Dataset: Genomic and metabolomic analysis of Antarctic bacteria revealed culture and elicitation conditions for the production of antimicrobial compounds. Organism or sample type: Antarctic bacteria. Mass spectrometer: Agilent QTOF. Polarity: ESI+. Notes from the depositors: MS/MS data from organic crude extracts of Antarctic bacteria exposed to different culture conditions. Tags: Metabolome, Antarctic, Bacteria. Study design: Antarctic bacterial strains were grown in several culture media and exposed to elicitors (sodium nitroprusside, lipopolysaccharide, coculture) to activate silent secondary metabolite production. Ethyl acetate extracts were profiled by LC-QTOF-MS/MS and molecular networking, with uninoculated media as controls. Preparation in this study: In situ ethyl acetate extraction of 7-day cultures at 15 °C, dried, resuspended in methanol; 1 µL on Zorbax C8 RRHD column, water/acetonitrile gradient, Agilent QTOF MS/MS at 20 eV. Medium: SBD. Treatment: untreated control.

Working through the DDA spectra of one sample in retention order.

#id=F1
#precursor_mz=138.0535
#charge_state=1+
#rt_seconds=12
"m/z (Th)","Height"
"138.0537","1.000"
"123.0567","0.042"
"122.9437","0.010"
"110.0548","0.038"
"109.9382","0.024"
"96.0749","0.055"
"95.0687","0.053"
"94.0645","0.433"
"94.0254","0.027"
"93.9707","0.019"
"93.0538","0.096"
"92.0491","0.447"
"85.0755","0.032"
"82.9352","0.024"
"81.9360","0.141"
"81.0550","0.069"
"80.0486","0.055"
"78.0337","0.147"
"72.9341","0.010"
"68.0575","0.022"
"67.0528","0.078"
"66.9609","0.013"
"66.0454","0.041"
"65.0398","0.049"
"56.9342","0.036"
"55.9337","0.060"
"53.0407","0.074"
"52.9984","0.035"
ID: The ion is C7H8NO2+. Confidence 1.00.
Assigned peaks: 65.0398 C5H5+ (C2H3NO2 lost); 67.0528 C5H7+ (C2HNO2 lost); 78.0337 C5H4N+ (C2H4O2 lost); 80.0486 C5H6N+ (C2H2O2 lost); 92.0491 C6H6N+ (CH2O2 lost); 94.0645 C6H8N+ (CO2 lost); 138.0537 C7H8NO2+ precursor

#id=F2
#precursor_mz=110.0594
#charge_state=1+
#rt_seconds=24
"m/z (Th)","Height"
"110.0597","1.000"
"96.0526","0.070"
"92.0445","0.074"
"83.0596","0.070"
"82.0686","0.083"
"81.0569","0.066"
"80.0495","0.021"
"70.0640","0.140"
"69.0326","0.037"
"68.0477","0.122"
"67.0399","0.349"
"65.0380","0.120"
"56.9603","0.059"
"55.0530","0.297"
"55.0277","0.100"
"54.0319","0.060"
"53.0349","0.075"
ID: C6H8NO+; most likely C6H7NO as [M+H]+. No structure assigned. Confidence 0.91.
Chance of each structure for C6H7NO [M+H]+: 6-Methyl-3-hydroxypyridine, Cc1ccc(O)cn1 (0.06); 3-azabicyclo[3.2.0]hept-3-en-6-one, O=C1CC2CN=CC12 (0.05); none of these (0.89)
Assigned peaks: 55.0530 C4H7+ (C2HNO lost); 65.0380 C5H5+ (CH3NO lost); 68.0477 C4H6N+ (C2H2O lost); 69.0326 C4H5O+ (C2H3N lost); 80.0495 C5H6N+ (CH2O lost); 110.0597 C6H8NO+ precursor

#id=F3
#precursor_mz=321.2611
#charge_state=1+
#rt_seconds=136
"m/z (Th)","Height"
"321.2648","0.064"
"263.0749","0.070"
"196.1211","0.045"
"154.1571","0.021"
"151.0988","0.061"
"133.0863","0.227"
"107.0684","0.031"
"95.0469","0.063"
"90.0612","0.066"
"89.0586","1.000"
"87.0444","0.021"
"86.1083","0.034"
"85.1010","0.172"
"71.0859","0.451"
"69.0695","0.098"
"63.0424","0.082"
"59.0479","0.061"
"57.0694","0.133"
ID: C17H37O5+; most likely C17H36O5 as [M+H]+. No structure assigned. Likely class: Organooxygen compounds. Confidence 0.95.
Chance of each structure for C17H36O5 [M+H]+: 2-[2-[2-(2-nonoxyethoxy)ethoxy]ethoxy]ethanol, CCCCCCCCCOCCOCCOCCOCCO (0.30); 2-[2-[2-[2-(7-methyloctoxy)ethoxy]ethoxy]ethoxy]ethanol, CC(C)CCCCCCOCCOCCOCCOCCO (0.04); none of these (0.66)
Assigned peaks: 57.0694 C4H9+; 59.0479 C3H7O+; 63.0424 C2H7O2+; 69.0695 C5H9+; 71.0859 C5H11+; 85.1010 C6H13+; 321.2648 C17H37O5+ precursor

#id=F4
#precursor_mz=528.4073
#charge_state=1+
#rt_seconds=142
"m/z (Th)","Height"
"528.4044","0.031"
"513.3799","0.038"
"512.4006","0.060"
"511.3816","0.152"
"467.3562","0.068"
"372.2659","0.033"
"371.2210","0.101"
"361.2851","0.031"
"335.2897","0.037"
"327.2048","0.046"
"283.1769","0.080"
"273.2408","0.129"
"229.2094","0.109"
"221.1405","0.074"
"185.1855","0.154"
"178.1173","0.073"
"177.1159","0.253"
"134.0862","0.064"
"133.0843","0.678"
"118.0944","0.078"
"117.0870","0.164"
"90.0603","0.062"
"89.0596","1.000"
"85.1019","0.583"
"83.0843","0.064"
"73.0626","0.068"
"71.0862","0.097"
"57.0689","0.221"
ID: The ion is C26H58NO9+. Confidence 1.00.
Assigned peaks: 57.0689 C4H9+; 71.0862 C5H11+; 83.0843 C6H11+; 85.1019 C6H13+; 89.0596 C4H9O2+; 133.0843 C6H13O3+; 273.2408 C16H33O3+; 467.3562 C24H51O8+ (C2H7NO lost); 511.3816 C26H55O9+ (NH3 lost); 528.4044 C26H58NO9+ precursor

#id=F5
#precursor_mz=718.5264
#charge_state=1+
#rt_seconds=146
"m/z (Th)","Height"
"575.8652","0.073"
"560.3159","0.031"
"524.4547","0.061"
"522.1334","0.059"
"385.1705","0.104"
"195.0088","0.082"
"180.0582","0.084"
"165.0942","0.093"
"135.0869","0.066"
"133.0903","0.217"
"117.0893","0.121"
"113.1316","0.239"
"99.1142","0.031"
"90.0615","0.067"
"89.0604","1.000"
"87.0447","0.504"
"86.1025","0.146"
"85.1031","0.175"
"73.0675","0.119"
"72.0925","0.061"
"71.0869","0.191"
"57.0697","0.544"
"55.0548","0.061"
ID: C35H76NO13+; most likely C35H72O13 as [M+NH4]+. No structure assigned. Confidence 0.92.
Chance of each structure for C35H72O13 [M+NH4]+: CCCCCCCCCCCOCCOCCOCCOCCOCCOCCOCCOCCOCCOCCOCCOCCO (0.48); none of these (0.52)
Assigned peaks: 55.0548 C4H7+; 57.0697 C4H9+; 71.0869 C5H11+; 87.0447 C4H7O2+; 89.0604 C4H9O2+; 113.1316 C8H17+; 117.0893 C6H13O2+; 385.1705 C15H29O11+

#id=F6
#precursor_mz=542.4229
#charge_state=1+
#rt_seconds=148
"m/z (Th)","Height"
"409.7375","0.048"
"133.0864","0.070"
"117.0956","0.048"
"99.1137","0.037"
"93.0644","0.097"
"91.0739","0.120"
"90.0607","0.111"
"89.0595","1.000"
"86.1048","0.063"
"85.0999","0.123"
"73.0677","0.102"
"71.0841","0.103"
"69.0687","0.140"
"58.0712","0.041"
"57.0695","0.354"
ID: C27H60NO9+; most likely C27H56O9 as [M+NH4]+. No structure assigned. Confidence 0.92.
Chance of each structure for C27H56O9 [M+NH4]+: CCCCCCCCCCCOCCOCCOCCOCCOCCOCCOCCOCCO (0.50); none of these (0.50)
Assigned peaks: 57.0695 C4H9+; 69.0687 C5H9+; 71.0841 C5H11+; 85.0999 C6H13+; 89.0595 C4H9O2+; 91.0739 C4H11O2+; 133.0864 C6H13O3+

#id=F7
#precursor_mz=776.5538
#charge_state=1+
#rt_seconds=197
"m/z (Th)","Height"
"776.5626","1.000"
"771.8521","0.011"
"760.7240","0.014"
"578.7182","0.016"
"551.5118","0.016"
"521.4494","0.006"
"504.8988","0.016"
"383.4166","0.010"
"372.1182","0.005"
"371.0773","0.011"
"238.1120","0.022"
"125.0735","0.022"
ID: Not annotated.

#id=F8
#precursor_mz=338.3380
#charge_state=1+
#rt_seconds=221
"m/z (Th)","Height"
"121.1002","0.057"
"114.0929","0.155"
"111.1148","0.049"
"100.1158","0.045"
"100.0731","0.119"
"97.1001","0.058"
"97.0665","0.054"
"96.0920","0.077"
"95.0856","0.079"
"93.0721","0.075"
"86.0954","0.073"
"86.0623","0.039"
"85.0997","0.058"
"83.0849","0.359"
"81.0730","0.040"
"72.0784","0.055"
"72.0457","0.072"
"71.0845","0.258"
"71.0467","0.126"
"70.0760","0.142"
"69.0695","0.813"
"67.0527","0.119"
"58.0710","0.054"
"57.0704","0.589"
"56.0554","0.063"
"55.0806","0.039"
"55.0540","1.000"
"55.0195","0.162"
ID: The ion is C22H44NO+. Confidence 1.00.
Assigned peaks: 55.0540 C4H7+; 57.0704 C4H9+; 67.0527 C5H7+; 69.0695 C5H9+; 71.0845 C5H11+; 72.0457 C3H6NO+; 83.0849 C6H11+; 85.0997 C6H13+; 86.0954 C5H12N+; 95.0856 C7H11+; 97.1001 C7H13+; 111.1148 C8H15+; 121.1002 C9H13+
